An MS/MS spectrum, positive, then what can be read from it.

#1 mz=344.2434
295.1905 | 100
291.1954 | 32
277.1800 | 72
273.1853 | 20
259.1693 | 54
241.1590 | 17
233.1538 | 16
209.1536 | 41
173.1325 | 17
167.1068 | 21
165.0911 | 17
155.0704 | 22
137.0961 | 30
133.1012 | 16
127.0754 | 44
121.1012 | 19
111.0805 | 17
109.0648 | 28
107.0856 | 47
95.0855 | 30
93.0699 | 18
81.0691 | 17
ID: C18H34NO5+; most likely C18H30O5 as [M+NH4]+. No structure assigned. Confidence 0.99. Retention time: 9.1 min.
Peaks: 295.1905: C17H27O4+ (CH7NO lost); 291.1954: C18H27O3+ (2 H2O + NH3 lost); 277.1800: C17H25O3+ (CH9NO2 lost); 273.1853: C18H25O2+ (H9NO3 lost); 259.1693: C17H23O2+ (CH11NO3 lost); 241.1590: C17H21O+ (CH13NO4 lost); 233.1538: C15H21O2+ (C3H13NO3 lost); 209.1536: C13H21O2+ (C5H13NO3 lost); 173.1325: C13H17+ (C5H17NO5 lost); 167.1068: C10H15O2+ (C8H19NO3 lost); 165.0911: C10H13O2+ (C8H21NO3 lost); 155.0704: C8H11O3+ (C10H23NO2 lost); 137.0961: C9H13O+; 127.0754: C7H11O2+; 111.0805: C7H11O+; 109.0648: C7H9O+; 107.0856: C8H11+; 95.0855: C7H11+; 93.0699: C7H9+; 81.0691: C6H9+

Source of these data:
Source given for the study: environmental samples
MS platform: Q Exactive
Study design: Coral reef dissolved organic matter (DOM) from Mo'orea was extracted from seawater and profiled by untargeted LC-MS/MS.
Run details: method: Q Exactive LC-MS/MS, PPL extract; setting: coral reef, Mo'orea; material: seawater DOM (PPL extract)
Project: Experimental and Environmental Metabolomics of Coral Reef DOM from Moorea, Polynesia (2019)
